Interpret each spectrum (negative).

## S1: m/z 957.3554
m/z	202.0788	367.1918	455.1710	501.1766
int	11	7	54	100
ion	-	C23H27O4-	C25H27O8-	C26H29O10-
What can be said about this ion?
The ion is C51H57O18-. Another ion of the same compound would help confirm this. Confidence 0.91.

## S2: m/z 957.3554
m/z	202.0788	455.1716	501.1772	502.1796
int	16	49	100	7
ion	-	C25H27O8-	C26H29O10-	-
Best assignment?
The ion is C51H57O18-. Another ion of the same compound would help confirm this. Confidence 0.90.

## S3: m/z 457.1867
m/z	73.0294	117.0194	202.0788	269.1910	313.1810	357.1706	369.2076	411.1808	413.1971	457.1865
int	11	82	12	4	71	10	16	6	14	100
ion	C3H5O2-	C4H5O4-	-	C19H25O-	C20H25O3-	C21H25O5-	C23H29O4- (loss of C2O4)	C24H27O6- (loss of CH2O2)	C24H29O6- (loss of CO2)	C25H29O8- precursor
Best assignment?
The ion is C25H29O8-. Confidence 0.98.

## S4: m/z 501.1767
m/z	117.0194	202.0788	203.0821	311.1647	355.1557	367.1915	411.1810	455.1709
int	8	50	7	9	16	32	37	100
ion	C4H5O4-	-	-	C20H23O3-	C21H23O5-	C23H27O4-	C24H27O6- (loss of C2H2O4)	C25H27O8- (loss of CH2O2)
Which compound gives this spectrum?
C25H28O8, [M+HCOO]-: Dehydroaustinol or an isomer (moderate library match). C=C1C2(C=CC(=O)OC2(C)C)CCC2(C)C13OC14C(=O)OC(C)(C(=C)C12C(=O)OC4C)C3O. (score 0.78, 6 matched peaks) Possibly an in-source product of S1.

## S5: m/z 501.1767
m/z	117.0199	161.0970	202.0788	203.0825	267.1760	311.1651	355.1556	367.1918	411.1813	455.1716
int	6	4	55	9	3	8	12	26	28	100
ion	C4H5O4-	-	-	-	-	C20H23O3-	C21H23O5-	C23H27O4-	C24H27O6- (loss of C2H2O4)	C25H27O8- (loss of CH2O2)
Annotation?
The ion is C26H29O10-. Confidence 1.00.

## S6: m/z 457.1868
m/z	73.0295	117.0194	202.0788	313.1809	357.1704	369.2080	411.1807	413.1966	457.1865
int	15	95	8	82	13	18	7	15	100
ion	C3H5O2-	C4H5O4-	-	C20H25O3-	C21H25O5-	C23H29O4- (loss of C2O4)	C24H27O6- (loss of CH2O2)	C24H29O6- (loss of CO2)	C25H29O8- precursor
Identity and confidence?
The ion is C25H29O8-. Confidence 0.98.

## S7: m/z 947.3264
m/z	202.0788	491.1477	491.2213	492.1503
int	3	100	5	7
ion	-	C25H28ClO8-	-	-
What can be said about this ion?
The ion is C50H56ClO16-. Another ion of the same compound would help confirm this. Confidence 0.90.

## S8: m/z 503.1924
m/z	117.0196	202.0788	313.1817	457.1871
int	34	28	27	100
ion	C4H5O4-	-	C20H25O3-	C25H29O8- (loss of CH2O2)
Identity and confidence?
The ion is C26H31O10-. Confidence 1.00.

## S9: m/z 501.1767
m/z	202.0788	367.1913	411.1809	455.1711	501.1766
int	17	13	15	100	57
ion	-	C23H27O4-	C24H27O6- (loss of C2H2O4)	C25H27O8- (loss of CH2O2)	C26H29O10- precursor
Best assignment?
The ion is C26H29O10-. Class: Furopyrans. Confidence 1.00.

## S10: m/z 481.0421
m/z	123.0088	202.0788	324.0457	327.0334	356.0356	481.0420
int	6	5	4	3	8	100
ion	-	-	C18H12O4S-•	C17H11O5S-	C18H12O6S-•	C24H17O7S2- precursor
Best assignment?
C24H17O7S2-; most likely C24H18O7S2 as [M-H]-. No structure assigned. Class: Benzene and substituted derivatives. Confidence 0.98.
Possible structures for C24H18O7S2 [M-H]- (probability): O=S(=O)(c1ccc(O)cc1)c1ccc(Oc2ccc(S(=O)(=O)c3ccc(O)cc3)cc2)cc1 25%; O=S(=O)(c1ccc(Oc2ccc(S(=O)(=O)c3cccc(O)c3)cc2)cc1)c1cccc(O)c1 6%; O=S(=O)(c1ccc(O)cc1)c1ccc(Oc2cc(S(=O)(=O)c3ccccc3)ccc2O)cc1 (in silico) 3%; something else 66%

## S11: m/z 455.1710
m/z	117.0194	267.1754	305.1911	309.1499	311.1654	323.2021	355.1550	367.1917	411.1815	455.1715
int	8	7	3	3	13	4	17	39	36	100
ion	C4H5O4-	C19H23O-	C22H25O-	C20H21O3-	C20H23O3-	C22H27O2-	C21H23O5-	C23H27O4- (loss of C2O4)	C24H27O6- (loss of CO2)	C25H27O8- precursor
Which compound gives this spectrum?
The ion is C25H27O8-. Class: Furopyrans. Confidence 1.00.

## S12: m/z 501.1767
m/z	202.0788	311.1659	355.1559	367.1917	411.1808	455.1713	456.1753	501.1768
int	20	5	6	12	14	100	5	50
ion	-	C20H23O3-	C21H23O5-	C23H27O4-	C24H27O6- (loss of C2H2O4)	C25H27O8- (loss of CH2O2)	-	C26H29O10- precursor
Identity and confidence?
The ion is C26H29O10-. Class: Furopyrans. Confidence 1.00.

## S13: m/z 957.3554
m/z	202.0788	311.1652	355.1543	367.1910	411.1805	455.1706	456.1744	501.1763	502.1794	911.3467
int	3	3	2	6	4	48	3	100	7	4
ion	-	-	-	C23H27O4-	-	C25H27O8-	-	C26H29O10-	-	-
Which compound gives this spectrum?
The ion is C51H57O18-. Another ion of the same compound would help confirm this. Confidence 0.91.

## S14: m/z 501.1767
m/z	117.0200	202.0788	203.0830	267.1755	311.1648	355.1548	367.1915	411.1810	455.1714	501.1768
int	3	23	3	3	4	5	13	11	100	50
ion	C4H5O4-	-	-	-	C20H23O3-	C21H23O5-	C23H27O4-	C24H27O6- (loss of C2H2O4)	C25H27O8- (loss of CH2O2)	C26H29O10- precursor
Annotation?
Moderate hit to Dehydroaustinol, C=C1C2(C=CC(=O)OC2(C)C)CCC2(C)C13OC14C(=O)OC(C)(C(=C)C12C(=O)OC4C)C3O; C25H28O8 as [M+HCOO]-. The formula is firmer than the structure. Class: Furopyrans. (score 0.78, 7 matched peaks) May be an in-source fragment of S13.

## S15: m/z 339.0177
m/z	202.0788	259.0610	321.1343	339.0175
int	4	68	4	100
ion	-	C14H11O5- (loss of SO3)	-	C14H11O8S- precursor
Which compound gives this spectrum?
C14H11O8S-; most likely C14H12O8S as [M-H]-. No structure assigned. Confidence 0.97.

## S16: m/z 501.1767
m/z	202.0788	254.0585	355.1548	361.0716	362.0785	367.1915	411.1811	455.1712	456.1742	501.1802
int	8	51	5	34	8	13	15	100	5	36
ion	-	C15H10O4-•	C21H23O5-	-	-	C23H27O4-	C24H27O6- (loss of C2H2O4)	C25H27O8- (loss of CH2O2)	-	C26H29O10- precursor
Best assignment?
The ion is C26H29O10-. Confidence 0.99.

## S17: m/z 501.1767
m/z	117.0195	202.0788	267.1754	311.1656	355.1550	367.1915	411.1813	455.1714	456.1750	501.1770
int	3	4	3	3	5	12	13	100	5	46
ion	C4H5O4-	-	-	C20H23O3-	C21H23O5-	C23H27O4-	C24H27O6- (loss of C2H2O4)	C25H27O8- (loss of CH2O2)	-	C26H29O10- precursor
Identity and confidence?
Level 3: C25H28O8 | [M+HCOO]- | Dehydroaustinol or isomer | C=C1C2(C=CC(=O)OC2(C)C)CCC2(C)C13OC14C(=O)OC(C)(C(=C)C12C(=O)OC4C)C3O. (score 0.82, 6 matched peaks) Co-elutes with S13, which gives this ion as a fragment: possibly formed in the source.

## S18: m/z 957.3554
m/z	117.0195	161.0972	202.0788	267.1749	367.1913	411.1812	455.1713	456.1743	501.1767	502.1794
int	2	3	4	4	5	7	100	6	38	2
ion	-	-	-	-	C23H27O4-	C24H27O6-	C25H27O8-	-	C26H29O10-	-
Which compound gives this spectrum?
The ion is C51H57O18-. Another ion of the same compound would help confirm this. Confidence 0.91.

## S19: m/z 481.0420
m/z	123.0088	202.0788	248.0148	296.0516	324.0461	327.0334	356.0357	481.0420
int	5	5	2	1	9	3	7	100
ion	-	-	C12H8O4S-•	-	C18H12O4S-•	C17H11O5S-	C18H12O6S-•	C24H17O7S2- precursor
Identity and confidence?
C24H17O7S2-; most likely C24H18O7S2 as [M-H]-. No structure assigned. Confidence 0.99.
Possible structures for C24H18O7S2 [M-H]- (probability): O=S(=O)(c1ccc(O)cc1)c1ccc(Oc2ccc(S(=O)(=O)c3ccc(O)cc3)cc2)cc1 25%; O=S(=O)(c1ccc(Oc2ccc(S(=O)(=O)c3cccc(O)c3)cc2)cc1)c1cccc(O)c1 6%; O=S(=O)(c1ccc(O)cc1)c1ccc(Oc2cc(S(=O)(=O)c3ccccc3)ccc2O)cc1 (in silico) 3%; something else 66%

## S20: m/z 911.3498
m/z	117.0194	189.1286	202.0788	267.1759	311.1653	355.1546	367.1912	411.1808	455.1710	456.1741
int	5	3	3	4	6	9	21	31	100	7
ion	C4H5O4-	-	-	-	C20H23O3-	C21H23O5-	C23H27O4-	C24H27O6-	C25H27O8-	-
What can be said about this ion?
The ion is C50H55O16-. Confidence 0.93.

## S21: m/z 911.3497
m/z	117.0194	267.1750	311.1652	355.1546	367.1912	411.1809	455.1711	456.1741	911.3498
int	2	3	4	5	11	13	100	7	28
ion	-	-	C20H23O3-	C21H23O5-	C23H27O4-	C24H27O6-	C25H27O8-	-	C50H55O16- precursor
Which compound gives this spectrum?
The ion is C50H55O16-. Confidence 0.93.

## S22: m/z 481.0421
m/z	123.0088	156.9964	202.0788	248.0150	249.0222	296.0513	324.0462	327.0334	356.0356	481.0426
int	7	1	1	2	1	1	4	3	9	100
ion	-	C6H5O3S-	-	C12H8O4S-•	C12H9O4S-	C17H12O3S-•	C18H12O4S-•	C17H11O5S-	C18H12O6S-•	C24H17O7S2- precursor
Identity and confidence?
C24H17O7S2-; most likely C24H18O7S2 as [M-H]-. No structure assigned. Confidence 0.99.
Possible structures for C24H18O7S2 [M-H]- (probability): O=S(=O)(c1ccc(O)cc1)c1ccc(Oc2ccc(S(=O)(=O)c3ccc(O)cc3)cc2)cc1 25%; O=S(=O)(c1ccc(Oc2ccc(S(=O)(=O)c3cccc(O)c3)cc2)cc1)c1cccc(O)c1 6%; O=S(=O)(c1ccc(O)cc1)c1ccc(Oc2cc(S(=O)(=O)c3ccccc3)ccc2O)cc1 (in silico) 3%; something else 66%

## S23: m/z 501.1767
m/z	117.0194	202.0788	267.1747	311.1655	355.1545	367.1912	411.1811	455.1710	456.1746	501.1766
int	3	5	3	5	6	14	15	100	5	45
ion	C4H5O4-	-	-	C20H23O3-	C21H23O5-	C23H27O4-	C24H27O6- (loss of C2H2O4)	C25H27O8- (loss of CH2O2)	-	C26H29O10- precursor
Best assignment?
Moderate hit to Dehydroaustinol, C=C1C2(C=CC(=O)OC2(C)C)CCC2(C)C13OC14C(=O)OC(C)(C(=C)C12C(=O)OC4C)C3O; C25H28O8 as [M+HCOO]-. The formula is firmer than the structure. Compound class: Furopyrans. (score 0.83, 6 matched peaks) May be an in-source fragment of S18.

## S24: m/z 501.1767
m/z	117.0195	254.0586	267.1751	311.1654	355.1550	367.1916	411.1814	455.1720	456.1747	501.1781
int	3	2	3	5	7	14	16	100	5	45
ion	C4H5O4-	-	-	C20H23O3-	C21H23O5-	C23H27O4-	C24H27O6- (loss of C2H2O4)	C25H27O8- (loss of CH2O2)	-	C26H29O10- precursor
Identity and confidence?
[M+HCOO]- of C25H28O8. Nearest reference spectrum Dehydroaustinol, C=C1C2(C=CC(=O)OC2(C)C)CCC2(C)C13OC14C(=O)OC(C)(C(=C)C12C(=O)OC4C)C3O; the fit is partial, so an isomer is as likely. (Organoheterocyclic compounds / Furopyrans). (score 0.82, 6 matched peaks) Co-elutes with S18, which gives this ion as a fragment: possibly formed in the source.

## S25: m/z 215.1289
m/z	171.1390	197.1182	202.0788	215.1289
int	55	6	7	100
ion	C10H19O2- (loss of CO2)	C11H17O3- (loss of H2O)	-	C11H19O4- precursor
Identity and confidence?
The ion is C11H19O4-. Confidence 1.00.

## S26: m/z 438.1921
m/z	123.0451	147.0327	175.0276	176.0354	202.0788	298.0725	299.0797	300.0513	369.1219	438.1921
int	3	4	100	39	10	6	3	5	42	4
ion	-	-	C9H5NO3-•	C9H6NO3-	-	C16H12NO5-	-	C15H10NO6-	C20H19NO6-•	C25H28NO6- precursor
Best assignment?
C25H28NO6-; most likely C25H29NO6 as [M-H]-. No structure assigned. Confidence 0.77.

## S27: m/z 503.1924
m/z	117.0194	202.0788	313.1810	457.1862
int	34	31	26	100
ion	C4H5O4-	-	C20H25O3-	C25H29O8- (loss of CH2O2)
Annotation?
The ion is C26H31O10-. Confidence 1.00.

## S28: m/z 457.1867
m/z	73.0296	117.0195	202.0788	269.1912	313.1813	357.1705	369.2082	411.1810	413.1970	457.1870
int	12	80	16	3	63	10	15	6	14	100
ion	C3H5O2-	C4H5O4-	-	C19H25O-	C20H25O3-	C21H25O5-	-	C24H27O6- (loss of CH2O2)	C24H29O6- (loss of CO2)	C25H29O8- precursor
What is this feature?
The ion is C25H29O8-. Confidence 0.98.

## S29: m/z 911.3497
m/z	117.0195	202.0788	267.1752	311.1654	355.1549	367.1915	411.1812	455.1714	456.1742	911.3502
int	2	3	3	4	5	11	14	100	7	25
ion	-	-	-	C20H23O3-	C21H23O5-	C23H27O4-	C24H27O6-	C25H27O8-	-	C50H55O16- precursor
Which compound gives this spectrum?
The ion is C50H55O16-. Confidence 0.93.

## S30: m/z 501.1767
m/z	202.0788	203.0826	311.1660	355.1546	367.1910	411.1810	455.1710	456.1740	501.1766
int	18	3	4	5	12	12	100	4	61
ion	-	-	-	C21H23O5-	C23H27O4-	C24H27O6- (loss of C2H2O4)	C25H27O8- (loss of CH2O2)	-	C26H29O10- precursor
Identity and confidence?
The ion is C26H29O10-. Confidence 1.00.

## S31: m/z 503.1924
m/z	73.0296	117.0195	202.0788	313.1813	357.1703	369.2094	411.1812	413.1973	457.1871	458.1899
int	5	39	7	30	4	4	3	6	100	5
ion	C3H5O2-	C4H5O4-	-	C20H25O3-	-	-	-	C24H29O6- (loss of C2H2O4)	C25H29O8- (loss of CH2O2)	-
What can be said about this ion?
The ion is C26H31O10-. Confidence 1.00.

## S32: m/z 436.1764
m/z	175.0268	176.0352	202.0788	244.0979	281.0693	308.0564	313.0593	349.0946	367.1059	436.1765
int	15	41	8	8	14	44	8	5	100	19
ion	C9H5NO3-•	C9H6NO3-	-	C14H14NO3-	C16H11NO4-•	C17H10NO5-	-	-	C20H17NO6-•	C25H26NO6- precursor
Which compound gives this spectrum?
The ion is C25H26NO6-. Confidence 0.92.

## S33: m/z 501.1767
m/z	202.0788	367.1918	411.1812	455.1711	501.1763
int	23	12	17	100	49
ion	-	C23H27O4-	C24H27O6- (loss of C2H2O4)	C25H27O8- (loss of CH2O2)	C26H29O10- precursor
What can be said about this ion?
The ion is C26H29O10-. Class: Furopyrans. Confidence 1.00.

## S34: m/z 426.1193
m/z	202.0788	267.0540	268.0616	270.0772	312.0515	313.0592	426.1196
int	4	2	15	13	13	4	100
ion	-	C15H9NO4-•	C15H10NO4-	C15H12NO4-	C16H10NO6-	C16H11NO6-•	C22H20NO8- precursor
Which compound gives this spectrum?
Ion formula probably C22H20NO8-. Confidence 0.58.

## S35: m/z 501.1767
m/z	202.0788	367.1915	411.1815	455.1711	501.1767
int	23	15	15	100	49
ion	-	C23H27O4-	C24H27O6- (loss of C2H2O4)	C25H27O8- (loss of CH2O2)	C26H29O10- precursor
What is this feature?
The ion is C26H29O10-. Class: Furopyrans. Confidence 1.00.

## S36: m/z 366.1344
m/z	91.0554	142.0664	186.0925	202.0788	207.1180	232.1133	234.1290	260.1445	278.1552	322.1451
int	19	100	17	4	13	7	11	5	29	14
ion	C7H7-	C10H8N-	C12H12NO-	-	C16H15-	C17H14N-	C17H16N-	C19H18N-	C19H20NO- (loss of C2O4)	C20H20NO3- (loss of CO2)
What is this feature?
Ion formula probably C21H20NO5-. Confidence 0.64.

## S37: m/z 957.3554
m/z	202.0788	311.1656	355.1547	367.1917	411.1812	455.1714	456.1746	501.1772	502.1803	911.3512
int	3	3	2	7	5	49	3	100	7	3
ion	-	-	-	C23H27O4-	C24H27O6-	C25H27O8-	-	C26H29O10-	-	-
Identity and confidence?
The ion is C51H57O18-. Another ion of the same compound would help confirm this. Confidence 0.91.

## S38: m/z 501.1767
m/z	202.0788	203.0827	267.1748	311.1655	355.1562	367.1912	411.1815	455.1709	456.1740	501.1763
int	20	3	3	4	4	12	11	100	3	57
ion	-	-	-	C20H23O3-	-	C23H27O4-	C24H27O6- (loss of C2H2O4)	C25H27O8- (loss of CH2O2)	-	C26H29O10- precursor
Best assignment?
[M+HCOO]- of C25H28O8. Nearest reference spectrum Dehydroaustinol, C=C1C2(C=CC(=O)OC2(C)C)CCC2(C)C13OC14C(=O)OC(C)(C(=C)C12C(=O)OC4C)C3O; the fit is partial, so an isomer is as likely. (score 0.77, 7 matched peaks) May be an in-source fragment of S37.
